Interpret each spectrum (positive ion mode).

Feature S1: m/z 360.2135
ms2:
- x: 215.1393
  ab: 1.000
  ion: "C10H19N2O3+ (C6H11NO3 lost)"
- x: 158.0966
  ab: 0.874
  ion: "C11H12N+"
- x: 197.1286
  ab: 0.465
  ion: "C10H17N2O2+ (C6H13NO4 lost)"
- x: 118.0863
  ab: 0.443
  ion: "C5H12NO2+"
- x: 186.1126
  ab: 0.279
  ion: "C9H16NO3+ (C7H14N2O3 lost)"
- x: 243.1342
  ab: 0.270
  ion: "C11H19N2O4+ (C5H11NO2 lost)"
- x: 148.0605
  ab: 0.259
  ion: "C5H10NO4+"
- x: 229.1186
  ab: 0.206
  ion: "C10H17N2O4+ (C6H13NO2 lost)"
- x: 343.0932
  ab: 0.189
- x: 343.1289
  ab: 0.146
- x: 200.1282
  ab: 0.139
  ion: "C10H18NO3+ (C6H12N2O3 lost)"
- x: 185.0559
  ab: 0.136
  ion: "C7H9N2O4+ (C9H21NO2 lost)"
- x: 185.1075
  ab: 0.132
  ion: "C12H13N2+ (C4H17NO6 lost)"
- x: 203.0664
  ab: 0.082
  ion: "C7H11N2O5+ (C9H19NO lost)"
- x: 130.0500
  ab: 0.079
  ion: "C5H8NO3+"
- x: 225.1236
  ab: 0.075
  ion: "C11H17N2O3+ (C5H13NO3 lost)"
- x: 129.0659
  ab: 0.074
  ion: "C5H9N2O2+"
- x: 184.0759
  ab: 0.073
  ion: "C12H10NO+ (C4H20N2O5 lost)"
- x: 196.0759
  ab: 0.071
  ion: "C13H10NO+ (C3H20N2O5 lost)"
- x: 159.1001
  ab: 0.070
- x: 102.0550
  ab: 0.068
  ion: "C4H8NO2+"
- x: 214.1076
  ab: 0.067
  ion: "C10H16NO4+ (C6H14N2O2 lost)"
- x: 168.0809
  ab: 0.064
  ion: "C12H10N+ (C4H20N2O6 lost)"
- x: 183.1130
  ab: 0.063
  ion: "C9H15N2O2+ (C7H15NO4 lost)"
- x: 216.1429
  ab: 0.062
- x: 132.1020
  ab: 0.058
  ion: "C6H14NO2+"
- x: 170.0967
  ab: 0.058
  ion: "C12H12N+ (C4H18N2O6 lost)"
- x: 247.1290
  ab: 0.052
  ion: "C10H19N2O5+ (C6H11NO lost)"
- x: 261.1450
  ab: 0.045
  ion: "C11H21N2O5+ (C5H9NO lost)"
- x: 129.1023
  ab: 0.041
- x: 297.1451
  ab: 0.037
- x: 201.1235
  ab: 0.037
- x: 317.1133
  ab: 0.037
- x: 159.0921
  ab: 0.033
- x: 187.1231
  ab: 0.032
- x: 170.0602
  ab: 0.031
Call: Ion C16H30N3O6+, likely [M+H]+ of C16H29N3O6; structure open. (p = 0.97). Retention time: 123 s.

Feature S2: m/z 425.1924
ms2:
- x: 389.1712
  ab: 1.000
  ion: "C20H25N2O6+ (2 H2O lost)"
- x: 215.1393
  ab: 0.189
  ion: "C10H19N2O3+"
- x: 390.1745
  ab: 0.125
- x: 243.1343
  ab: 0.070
  ion: "C11H19N2O4+ (C9H10O4 lost)"
- x: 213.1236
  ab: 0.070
  ion: "C10H17N2O3+"
- x: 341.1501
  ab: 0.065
  ion: "C19H21N2O4+ (CH8O4 lost)"
- x: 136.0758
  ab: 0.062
  ion: "C8H10NO+"
- x: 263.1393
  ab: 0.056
  ion: "C14H19N2O3+ (C6H10O5 lost)"
- x: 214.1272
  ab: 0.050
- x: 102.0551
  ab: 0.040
  ion: "C4H8NO2+"
- x: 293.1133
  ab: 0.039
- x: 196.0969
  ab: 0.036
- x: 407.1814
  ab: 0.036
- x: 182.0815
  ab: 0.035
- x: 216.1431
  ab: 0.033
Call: Ion C20H29N2O8+, likely [M+H]+ of C20H28N2O8; structure open. Likely class: Carboxylic acids and derivatives. (p = 0.91). Retention time: 124 s.
Structure candidates for C20H28N2O8 [M+H]+, most likely first: O=C(O)C(Cc1ccccc1)NC(=O)C1CCCN1CC(=O)C(O)C(O)C(O)CO (in silico) 0.07; O=C(O)C(Cc1ccccc1)NC(=O)C1CCCN1CC1(O)OC(CO)C(O)C1O (in silico) 0.06; something else 0.87

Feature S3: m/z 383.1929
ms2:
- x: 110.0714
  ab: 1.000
  ion: "C5H8N3+"
- x: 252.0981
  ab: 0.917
  ion: "C11H14N3O4+ (C6H13NO2 lost)"
- x: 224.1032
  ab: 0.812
  ion: "C10H14N3O3+ (C7H13NO3 lost)"
- x: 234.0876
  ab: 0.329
  ion: "C11H12N3O3+ (C6H15NO3 lost)"
- x: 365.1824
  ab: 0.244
  ion: "C17H25N4O5+ (H2O lost)"
- x: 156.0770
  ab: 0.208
  ion: "C6H10N3O2+"
- x: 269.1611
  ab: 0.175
  ion: "C12H21N4O3+ (C5H6O3 lost)"
- x: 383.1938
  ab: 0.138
  ion: "C17H27N4O6+ precursor"
- x: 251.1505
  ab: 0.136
  ion: "C12H19N4O2+ (C5H8O4 lost)"
- x: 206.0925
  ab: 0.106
  ion: "C10H12N3O2+ (C7H15NO4 lost)"
- x: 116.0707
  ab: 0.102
  ion: "C5H10NO2+"
- x: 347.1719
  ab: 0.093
  ion: "C17H23N4O4+ (2 H2O lost)"
- x: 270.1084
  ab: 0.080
  ion: "C11H16N3O5+ (C6H11NO lost)"
- x: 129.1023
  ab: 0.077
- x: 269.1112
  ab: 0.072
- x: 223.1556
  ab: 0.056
  ion: "C11H19N4O+ (C6H8O5 lost)"
- x: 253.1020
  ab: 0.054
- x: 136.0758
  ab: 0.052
  ion: "C8H10NO+"
- x: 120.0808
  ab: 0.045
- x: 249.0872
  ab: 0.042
  ion: "C12H13N2O4+ (C5H14N2O2 lost)"
- x: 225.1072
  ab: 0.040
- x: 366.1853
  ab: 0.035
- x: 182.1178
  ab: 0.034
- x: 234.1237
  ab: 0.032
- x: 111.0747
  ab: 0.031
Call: Ion C17H27N4O6+, likely [M+H]+ of C17H26N4O6; structure open. Likely class: Carboxylic acids and derivatives. (p = 0.99). Retention time: 125 s.

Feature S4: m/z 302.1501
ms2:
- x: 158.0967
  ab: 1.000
  ion: "C11H12N+ (C5H8N2O3 lost)"
- x: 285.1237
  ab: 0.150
  ion: "C16H17N2O3+ (NH3 lost)"
- x: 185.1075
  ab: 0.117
  ion: "C12H13N2+ (C4H7NO3 lost)"
- x: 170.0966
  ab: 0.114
  ion: "C12H12N+ (C4H8N2O3 lost)"
- x: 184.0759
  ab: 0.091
  ion: "C12H10NO+ (C4H10N2O2 lost)"
- x: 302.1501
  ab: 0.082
  ion: "C16H20N3O3+ precursor"
- x: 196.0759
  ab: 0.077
  ion: "C13H10NO+ (C3H10N2O2 lost)"
- x: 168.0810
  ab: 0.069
  ion: "C12H10N+ (C4H10N2O3 lost)"
- x: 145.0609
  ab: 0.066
  ion: "C5H9N2O3+ (C11H11N lost)"
- x: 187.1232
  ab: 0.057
  ion: "C12H15N2+ (C4H5NO3 lost)"
- x: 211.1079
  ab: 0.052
  ion: "C10H15N2O3+ (C6H5N lost)"
- x: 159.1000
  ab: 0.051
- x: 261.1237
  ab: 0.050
  ion: "C14H17N2O3+ (C2H3N lost)"
- x: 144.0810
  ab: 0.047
  ion: "C10H10N+ (C6H10N2O3 lost)"
- x: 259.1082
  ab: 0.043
  ion: "C14H15N2O3+ (C2H5N lost)"
- x: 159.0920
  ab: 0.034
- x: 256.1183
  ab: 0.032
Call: Ion C16H20N3O3+, likely [M+H]+ of C16H19N3O3; structure open. (p = 1.00). Retention time: 127 s.
Structure candidates for C16H19N3O3 [M+H]+, most likely first: CC(NC(=O)C1Cc2c([nH]c3ccccc23)C(C)N1)C(=O)O (in silico) 0.16; something else 0.84

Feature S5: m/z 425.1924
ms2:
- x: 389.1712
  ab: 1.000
  ion: "C20H25N2O6+ (2 H2O lost)"
- x: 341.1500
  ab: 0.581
  ion: "C19H21N2O4+ (CH8O4 lost)"
- x: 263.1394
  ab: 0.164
  ion: "C14H19N2O3+ (C6H10O5 lost)"
- x: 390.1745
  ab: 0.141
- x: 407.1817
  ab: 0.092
  ion: "C20H27N2O7+ (H2O lost)"
- x: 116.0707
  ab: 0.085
  ion: "C5H10NO2+"
- x: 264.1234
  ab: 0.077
  ion: "C14H18NO4+ (C6H11NO4 lost)"
- x: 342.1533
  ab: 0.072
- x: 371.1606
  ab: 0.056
  ion: "C20H23N2O5+ (3 H2O lost)"
- x: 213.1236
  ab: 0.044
  ion: "C10H17N2O3+"
- x: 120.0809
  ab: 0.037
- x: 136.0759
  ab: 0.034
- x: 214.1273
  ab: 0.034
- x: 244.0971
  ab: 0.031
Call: Ion C20H29N2O8+, likely [M+H]+ of C20H28N2O8; structure open. Likely class: Carboxylic acids and derivatives. (p = 0.98). Retention time: 129 s.
Structure candidates for C20H28N2O8 [M+H]+, most likely first: O=C(CNC(Cc1ccccc1)C(=O)N1CCCC1C(=O)O)C(O)C(O)C(O)CO (in silico) 0.16; O=C(O)C1CCCN1C(=O)C(Cc1ccccc1)NCC1(O)OC(CO)C(O)C1O (in silico) 0.03; something else 0.81

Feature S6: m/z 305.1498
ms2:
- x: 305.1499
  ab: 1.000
  ion: "C16H21N2O4+ precursor"
- x: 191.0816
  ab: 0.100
  ion: "C10H11N2O2+ (C6H10O2 lost)"
- x: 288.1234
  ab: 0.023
  ion: "C16H18NO4+ (NH3 lost)"
- x: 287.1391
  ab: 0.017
  ion: "C16H19N2O3+ (H2O lost)"
- x: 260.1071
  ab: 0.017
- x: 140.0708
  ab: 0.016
  ion: "C7H10NO2+ (C9H11NO2 lost)"
- x: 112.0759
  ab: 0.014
  ion: "C6H10NO+ (C10H11NO3 lost)"
- x: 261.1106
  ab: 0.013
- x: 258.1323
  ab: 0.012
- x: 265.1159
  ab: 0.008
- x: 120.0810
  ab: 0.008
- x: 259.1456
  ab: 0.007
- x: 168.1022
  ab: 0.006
  ion: "C9H14NO2+ (C7H7NO2 lost)"
- x: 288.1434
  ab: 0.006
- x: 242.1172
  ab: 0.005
  ion: "C15H16NO2+ (CH5NO2 lost)"
- x: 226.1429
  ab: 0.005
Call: Tentative composition C16H21N2O4+. (p = 0.65). Retention time: 137 s.

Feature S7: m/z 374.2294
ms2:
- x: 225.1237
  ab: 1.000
  ion: "C11H17N2O3+ (C6H15NO3 lost)"
- x: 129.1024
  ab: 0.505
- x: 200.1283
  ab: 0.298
  ion: "C10H18NO3+ (C7H14N2O3 lost)"
- x: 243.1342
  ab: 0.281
  ion: "C11H19N2O4+ (C6H13NO2 lost)"
- x: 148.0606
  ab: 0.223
  ion: "C5H10NO4+"
- x: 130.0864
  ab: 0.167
  ion: "C6H12NO2+"
- x: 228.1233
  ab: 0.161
  ion: "C11H18NO4+ (C6H14N2O2 lost)"
- x: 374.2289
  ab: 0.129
  ion: "C17H32N3O6+ precursor"
- x: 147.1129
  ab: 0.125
  ion: "C6H15N2O2+"
- x: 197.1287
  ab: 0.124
  ion: "C10H17N2O2+ (C7H15NO4 lost)"
- x: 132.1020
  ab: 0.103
  ion: "C6H14NO2+"
- x: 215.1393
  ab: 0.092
  ion: "C10H19N2O3+ (C7H13NO3 lost)"
- x: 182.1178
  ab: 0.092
  ion: "C10H16NO2+ (C7H16N2O4 lost)"
- x: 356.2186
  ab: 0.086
  ion: "C17H30N3O5+ (H2O lost)"
- x: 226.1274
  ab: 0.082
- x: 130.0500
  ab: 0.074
  ion: "C5H8NO3+"
- x: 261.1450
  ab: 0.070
  ion: "C11H21N2O5+ (C6H11NO lost)"
- x: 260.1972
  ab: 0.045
  ion: "C12H26N3O3+ (C5H6O3 lost)"
- x: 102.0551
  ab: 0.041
  ion: "C4H8NO2+"
- x: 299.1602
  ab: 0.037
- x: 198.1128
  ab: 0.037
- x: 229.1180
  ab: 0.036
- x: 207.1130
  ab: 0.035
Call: Ion C17H32N3O6+, likely [M+H]+ of C17H31N3O6; structure open. (p = 0.97). Retention time: 140 s.

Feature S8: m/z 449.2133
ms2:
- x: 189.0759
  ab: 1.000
  ion: "C8H13O5+"
- x: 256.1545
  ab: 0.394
  ion: "C13H22NO4+ (C6H11NO6 lost)"
- x: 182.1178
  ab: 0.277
  ion: "C10H16NO2+"
- x: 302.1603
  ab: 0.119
  ion: "C14H24NO6+ (C5H9NO4 lost)"
- x: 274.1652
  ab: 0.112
  ion: "C13H24NO5+ (C6H9NO5 lost)"
- x: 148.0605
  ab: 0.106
  ion: "C5H10NO4+"
- x: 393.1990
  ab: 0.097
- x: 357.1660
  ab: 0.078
  ion: "C16H25N2O7+ (C3H8O3 lost)"
- x: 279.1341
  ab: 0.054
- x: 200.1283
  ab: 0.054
  ion: "C10H18NO3+"
- x: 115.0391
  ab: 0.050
  ion: "C5H7O3+"
- x: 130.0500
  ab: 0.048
  ion: "C5H8NO3+"
- x: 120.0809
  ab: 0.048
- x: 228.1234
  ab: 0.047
  ion: "C11H18NO4+"
- x: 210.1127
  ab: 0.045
  ion: "C11H16NO3+"
- x: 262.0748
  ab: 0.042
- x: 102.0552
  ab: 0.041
  ion: "C4H8NO2+"
- x: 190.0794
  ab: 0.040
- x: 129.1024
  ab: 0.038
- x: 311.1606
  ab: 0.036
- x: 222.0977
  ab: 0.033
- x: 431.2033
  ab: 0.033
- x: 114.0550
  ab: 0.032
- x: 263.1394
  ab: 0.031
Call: Tentative composition C19H33N2O10+. (p = 0.75). Retention time: 142 s.

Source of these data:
Organism or sample type: Streptomyces sp. BK438
Instrument: Q Exactive
Sample metadata: material: culture supernatant; extract: methanol-water (1:1); method: C18 reverse phase, positive mode, Q Exactive; strain: Streptomyces sp. BK438; medium: R2A
Dataset: Populus trees 153 microbial isolates
Repository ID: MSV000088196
